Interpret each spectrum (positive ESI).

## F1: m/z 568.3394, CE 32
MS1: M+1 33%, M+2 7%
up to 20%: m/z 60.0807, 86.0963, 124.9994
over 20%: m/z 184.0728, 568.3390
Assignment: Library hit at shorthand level: LPC 22:6 | C30H50NO7P | [M+H]+. The chain is known only by its carbons and double bonds. It comes off at 241 s.

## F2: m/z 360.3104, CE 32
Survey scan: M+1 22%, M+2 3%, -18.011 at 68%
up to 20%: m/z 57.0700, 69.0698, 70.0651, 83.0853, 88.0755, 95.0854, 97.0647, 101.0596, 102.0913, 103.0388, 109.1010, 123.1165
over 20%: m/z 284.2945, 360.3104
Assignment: Composition C20H42NO4+; not identified further. Another ion of the same compound would help confirm this. (p = 0.91). It comes off at 241 s.

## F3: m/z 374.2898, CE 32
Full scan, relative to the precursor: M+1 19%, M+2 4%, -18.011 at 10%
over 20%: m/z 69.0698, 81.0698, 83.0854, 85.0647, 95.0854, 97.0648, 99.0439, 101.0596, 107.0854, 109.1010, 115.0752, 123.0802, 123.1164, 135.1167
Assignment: Main product ions: 109.1010 C8H13+, 69.0698 C5H9+. Ion C20H40NO5+, likely [M+NH4]+ of C20H36O5; structure open. (p = 0.90). It comes off at 242 s.

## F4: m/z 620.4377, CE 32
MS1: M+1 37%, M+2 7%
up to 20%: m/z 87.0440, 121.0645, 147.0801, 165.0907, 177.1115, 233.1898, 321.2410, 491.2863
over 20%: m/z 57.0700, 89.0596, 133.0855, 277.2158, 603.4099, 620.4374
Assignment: Main product ions: 603.4099 C32H59O10+, 89.0596 C4H9O2+, 57.0700 C4H9+. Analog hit: Nonoxynol-9 | CCCCCCCCCc1ccc(OCCOCCOCCOCCOCCOCCOCCOCCOCCO)cc1 | [M+NH4]+ | delta -14.0157 | -CH2. That gives C32H58O10 ([M+NH4]+). Most simply one CH2 fewer (demethylated form or lower homolog), position undetermined. The scaffold is a hypothesis. It comes off at 243 s.

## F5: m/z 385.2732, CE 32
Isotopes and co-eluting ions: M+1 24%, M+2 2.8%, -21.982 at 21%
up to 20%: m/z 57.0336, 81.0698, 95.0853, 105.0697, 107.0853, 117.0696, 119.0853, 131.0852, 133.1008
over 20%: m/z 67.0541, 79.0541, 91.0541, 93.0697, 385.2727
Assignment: Fragment formulas: 91.0541 C7H7+, 79.0541 C6H7+, 67.0541 C5H7+. Composition C25H37O3+; not identified further. (p = 0.99). It comes off at 243 s.

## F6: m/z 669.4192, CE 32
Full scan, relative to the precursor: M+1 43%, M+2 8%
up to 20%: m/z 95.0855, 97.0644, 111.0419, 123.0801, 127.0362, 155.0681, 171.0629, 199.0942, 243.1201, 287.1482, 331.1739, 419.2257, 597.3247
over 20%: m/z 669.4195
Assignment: Ion C34H62NaO11+, likely [M+Na]+ of C34H62O11; structure open. Another ion of the same compound would help confirm this. (p = 0.91). It comes off at 244 s.

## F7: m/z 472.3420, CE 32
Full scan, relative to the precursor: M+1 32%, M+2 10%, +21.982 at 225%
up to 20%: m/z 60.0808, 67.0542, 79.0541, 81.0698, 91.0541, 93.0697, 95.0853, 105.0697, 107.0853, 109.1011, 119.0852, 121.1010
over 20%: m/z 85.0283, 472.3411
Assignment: Fragment formulas: 93.0697 C7H9+, 85.0283 C4H5O2+, 67.0542 C5H7+, 60.0808 C3H10N+. Composition C29H46NO4+; not identified further. Class: Fatty Acyls. (p = 1.00). It comes off at 244 s.

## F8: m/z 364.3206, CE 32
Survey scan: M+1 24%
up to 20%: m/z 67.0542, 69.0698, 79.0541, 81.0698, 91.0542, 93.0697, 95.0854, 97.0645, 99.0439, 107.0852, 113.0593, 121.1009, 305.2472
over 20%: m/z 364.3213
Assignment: Peaks explained: 305.2472 C20H33O2+, 95.0854 C7H11+, 93.0697 C7H9+, 81.0698 C6H9+. Ion C23H42NO2+, likely [M]+ of C23H42NO2; structure open. (p = 0.82). It comes off at 245 s.

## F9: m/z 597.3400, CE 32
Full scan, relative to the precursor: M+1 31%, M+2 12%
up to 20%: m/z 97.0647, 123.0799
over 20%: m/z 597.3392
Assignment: Ion C30H54KO9+, likely [M+K]+ of C30H54O9; structure open. Another ion of the same compound would help confirm this. (p = 0.93). It comes off at 246 s.

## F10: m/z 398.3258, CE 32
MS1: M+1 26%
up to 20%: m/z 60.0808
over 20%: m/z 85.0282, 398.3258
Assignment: Peaks explained: 85.0282 C4H5O2+, 60.0808 C3H10N+. acylcarnitine; CAR 16:1; C23H43NO4; [M+H]+. It comes off at 247 s.

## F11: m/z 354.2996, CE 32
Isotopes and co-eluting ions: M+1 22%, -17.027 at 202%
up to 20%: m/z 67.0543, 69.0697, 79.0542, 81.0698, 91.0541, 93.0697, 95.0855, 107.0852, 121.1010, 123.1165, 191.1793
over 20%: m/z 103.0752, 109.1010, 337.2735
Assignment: Fragment formulas: 337.2735 C21H37O3+, 109.1010 C8H13+, 103.0752 C5H11O2+, 95.0855 C7H11+. Composition C21H40NO3+; not identified further. (p = 0.93). It comes off at 248 s.

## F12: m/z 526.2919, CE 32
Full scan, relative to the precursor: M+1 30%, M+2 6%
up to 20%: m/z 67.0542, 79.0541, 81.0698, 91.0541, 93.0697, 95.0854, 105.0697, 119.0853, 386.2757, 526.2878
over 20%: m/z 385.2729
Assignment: Fragments: 91.0541 C7H7+, 79.0541 C6H7+, 67.0542 C5H7+. Lipid: LPE 22:6 (C27H44NO7P, [M+H]+). It comes off at 249 s.

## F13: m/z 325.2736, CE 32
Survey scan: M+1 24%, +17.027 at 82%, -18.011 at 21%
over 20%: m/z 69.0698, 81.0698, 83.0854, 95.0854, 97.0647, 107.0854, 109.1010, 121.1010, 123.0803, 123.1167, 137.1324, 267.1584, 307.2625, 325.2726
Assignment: Assigned ions: 307.2625 C20H35O2+, 109.1010 C8H13+. Composition C20H37O3+; not identified further. (p = 1.00). It comes off at 251 s.

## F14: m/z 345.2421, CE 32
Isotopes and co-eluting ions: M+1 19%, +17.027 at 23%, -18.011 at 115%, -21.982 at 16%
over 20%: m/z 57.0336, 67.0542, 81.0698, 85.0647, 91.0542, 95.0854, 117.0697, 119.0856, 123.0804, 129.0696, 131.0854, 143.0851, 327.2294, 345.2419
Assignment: Main product ions: 131.0854 C10H11+, 95.0854 C7H11+, 91.0542 C7H7+, 81.0698 C6H9+. Composition C22H33O3+; not identified further. (p = 0.99). It comes off at 252 s.

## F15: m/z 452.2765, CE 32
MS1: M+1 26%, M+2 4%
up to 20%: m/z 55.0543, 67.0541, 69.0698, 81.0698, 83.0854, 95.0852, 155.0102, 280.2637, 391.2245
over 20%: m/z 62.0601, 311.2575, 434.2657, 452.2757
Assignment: Peaks explained: 434.2657 C21H41NO6P+, 311.2575 C19H35O3+. [M+H]+ of LPE 16:1, C21H42NO7P (rule-based lipid annotation). It comes off at 252 s.

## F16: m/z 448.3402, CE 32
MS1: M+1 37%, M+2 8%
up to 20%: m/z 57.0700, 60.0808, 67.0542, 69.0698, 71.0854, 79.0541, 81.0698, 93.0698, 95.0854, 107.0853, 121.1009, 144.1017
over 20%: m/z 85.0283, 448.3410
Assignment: Assigned ions: 95.0854 C7H11+, 93.0698 C7H9+, 85.0283 C4H5O2+, 81.0698 C6H9+, 67.0542 C5H7+, 60.0808 C3H10N+. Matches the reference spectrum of CAR 20:4: C27H45NO4, ion [M+H]+. It comes off at 256 s.

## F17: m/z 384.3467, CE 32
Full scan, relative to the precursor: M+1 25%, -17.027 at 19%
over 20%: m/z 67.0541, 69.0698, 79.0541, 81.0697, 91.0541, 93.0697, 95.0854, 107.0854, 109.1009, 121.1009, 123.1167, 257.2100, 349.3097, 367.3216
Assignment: Assigned ions: 367.3216 C23H43O3+, 109.1009 C8H13+, 95.0854 C7H11+. Ion C23H46NO3+, likely [M+NH4]+ of C23H42O3; structure open. (p = 0.92). It comes off at 256 s.

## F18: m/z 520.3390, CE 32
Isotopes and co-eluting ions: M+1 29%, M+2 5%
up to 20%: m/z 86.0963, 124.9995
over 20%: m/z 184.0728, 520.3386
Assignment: Fragments: 184.0728 C5H15NO4P+, 124.9995 C2H6O4P+, 86.0963 C5H12N+. Composition C26H51NO7P+; not identified further. (p = 1.00). It comes off at 259 s.

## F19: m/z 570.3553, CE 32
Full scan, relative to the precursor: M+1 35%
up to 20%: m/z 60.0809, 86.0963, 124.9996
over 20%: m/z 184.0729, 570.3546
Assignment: Main product ions: 184.0729 C5H15NO4P+, 124.9996 C2H6O4P+, 86.0963 C5H12N+, 60.0809 C3H10N+. Lipid: LPC 22:5 (C30H52NO7P, [M+H]+). The chain is known only by its carbons and double bonds. It comes off at 260 s.

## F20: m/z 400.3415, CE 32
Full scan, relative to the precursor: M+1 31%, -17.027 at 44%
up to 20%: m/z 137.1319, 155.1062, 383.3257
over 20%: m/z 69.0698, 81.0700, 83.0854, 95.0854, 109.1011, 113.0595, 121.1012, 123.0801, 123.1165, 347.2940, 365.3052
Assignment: Fragments: 365.3052 C23H41O3+, 347.2940 C23H39O2+, 109.1011 C8H13+. Ion C23H46NO4+, likely [M+NH4]+ of C23H42O4; structure open. (p = 0.98). It comes off at 260 s.

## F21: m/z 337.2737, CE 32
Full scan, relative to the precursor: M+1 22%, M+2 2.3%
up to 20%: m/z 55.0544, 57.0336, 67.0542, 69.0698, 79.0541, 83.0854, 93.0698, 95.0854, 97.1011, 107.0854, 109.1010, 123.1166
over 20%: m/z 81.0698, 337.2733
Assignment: Main product ions: 81.0698 C6H9+, 67.0542 C5H7+. Composition C21H37O3+; not identified further. (p = 1.00). It comes off at 262 s.

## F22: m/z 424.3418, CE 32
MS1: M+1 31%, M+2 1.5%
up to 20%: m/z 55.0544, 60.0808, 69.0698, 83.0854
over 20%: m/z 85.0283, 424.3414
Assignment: Assigned ions: 85.0283 C4H5O2+, 83.0854 C6H11+, 69.0698 C5H9+, 60.0808 C3H10N+. Composition C25H46NO4+; not identified further. Class: Fatty Acyls. (p = 1.00). It comes off at 262 s.

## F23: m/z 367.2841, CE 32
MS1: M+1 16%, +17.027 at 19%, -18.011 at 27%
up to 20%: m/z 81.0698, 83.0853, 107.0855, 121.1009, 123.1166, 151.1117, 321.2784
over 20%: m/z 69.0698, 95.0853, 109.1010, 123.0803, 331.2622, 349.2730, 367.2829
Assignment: Peaks explained: 349.2730 C22H37O3+, 331.2622 C22H35O2+, 109.1010 C8H13+, 69.0698 C5H9+. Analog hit: 8-hydroxy-8-(3-octyloxiran-2-yl)octanoic acid | CCCCCCCCC1OC1C(O)CCCCCCC(=O)O | [M+H-H2O]+ | delta +70.0419 | +C4H6O. That gives C22H39O4+. Treat the relationship as a lead only. It comes off at 262 s.

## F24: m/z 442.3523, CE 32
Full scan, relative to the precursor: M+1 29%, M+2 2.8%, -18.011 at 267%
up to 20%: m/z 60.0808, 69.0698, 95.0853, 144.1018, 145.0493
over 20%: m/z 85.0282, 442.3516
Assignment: Assigned ions: 145.0493 C6H9O4+, 144.1018 C7H14NO2+, 95.0853 C7H11+, 85.0282 C4H5O2+, 69.0698 C5H9+, 60.0808 C3H10N+. [M+H]+ of CAR 18:1;O, C25H47NO5 (rule-based lipid annotation). It comes off at 264 s.

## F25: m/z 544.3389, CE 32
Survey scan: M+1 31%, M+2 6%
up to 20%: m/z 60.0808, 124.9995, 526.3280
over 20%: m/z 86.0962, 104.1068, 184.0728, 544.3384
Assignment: Assigned ions: 184.0728 C5H15NO4P+, 104.1068 C5H14NO+. Level 3: LPC 20:4 | C28H50NO7P | [M+H]+. It comes off at 265 s.

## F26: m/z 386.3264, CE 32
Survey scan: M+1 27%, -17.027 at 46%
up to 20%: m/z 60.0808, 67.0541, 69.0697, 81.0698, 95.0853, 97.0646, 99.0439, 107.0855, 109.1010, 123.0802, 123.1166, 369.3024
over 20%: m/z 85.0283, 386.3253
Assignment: Main product ions: 109.1010 C8H13+, 99.0439 C5H7O2+, 97.0646 C6H9O+, 95.0853 C7H11+, 85.0283 C4H5O2+, 60.0808 C3H10N+. CAR 15:0, C22H43NO4, [M+H]+; acylcarnitine by its class-specific fragments. It comes off at 265 s.

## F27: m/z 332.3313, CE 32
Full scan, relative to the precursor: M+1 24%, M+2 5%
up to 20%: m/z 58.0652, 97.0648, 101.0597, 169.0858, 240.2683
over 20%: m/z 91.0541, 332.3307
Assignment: Main product ions: 240.2683 C16H34N+, 91.0541 C7H7+, 58.0652 C3H8N+. [M]+ of C23H42N: Benzyl-dimethyl-tetradecylammonium, CCCCCCCCCCCCCC[N+](C)(C)Cc1ccccc1, or an isomer much like it. Class: Benzene and substituted derivatives. (p = 0.92). It comes off at 266 s.
Candidates for C23H42N [M]+, with the chance of each: Benzyl-dimethyl-tetradecylammonium, CCCCCCCCCCCCCC[N+](C)(C)Cc1ccccc1, p=92%; other, p=8%

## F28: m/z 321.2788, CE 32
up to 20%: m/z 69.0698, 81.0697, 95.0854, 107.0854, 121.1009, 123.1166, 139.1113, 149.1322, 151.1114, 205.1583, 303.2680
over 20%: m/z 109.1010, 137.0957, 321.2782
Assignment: Fragments: 137.0957 C9H13O+, 109.1010 C8H13+. Composition C21H37O2+; not identified further. (p = 0.98). It comes off at 267 s.

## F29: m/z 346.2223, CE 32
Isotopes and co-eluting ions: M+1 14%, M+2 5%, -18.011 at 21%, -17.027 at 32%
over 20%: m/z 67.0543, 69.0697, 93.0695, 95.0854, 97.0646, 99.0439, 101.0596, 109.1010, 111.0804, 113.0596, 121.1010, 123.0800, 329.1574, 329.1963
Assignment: Fragments: 113.0596 C6H9O2+, 99.0439 C5H7O2+, 97.0646 C6H9O+. Composition C17H32NO6+; not identified further. (p = 0.96). It comes off at 267 s.

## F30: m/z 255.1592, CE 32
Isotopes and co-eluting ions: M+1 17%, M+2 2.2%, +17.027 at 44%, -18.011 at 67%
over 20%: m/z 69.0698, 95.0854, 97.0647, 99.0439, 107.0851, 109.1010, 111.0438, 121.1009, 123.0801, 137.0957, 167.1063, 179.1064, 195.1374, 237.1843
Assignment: Main product ions: 195.1374 C12H19O2+, 137.0957 C9H13O+, 109.1010 C8H13+, 99.0439 C5H7O2+, 97.0647 C6H9O+, 95.0854 C7H11+. Composition C14H23O4+; not identified further. (p = 0.99). It comes off at 268 s.

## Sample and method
Organism or sample type: Mus musculus
MS platform: Thermo Q Exactive HF hybrid Orbitrap
This injection: medium: standard chow diet; material: liver
Title: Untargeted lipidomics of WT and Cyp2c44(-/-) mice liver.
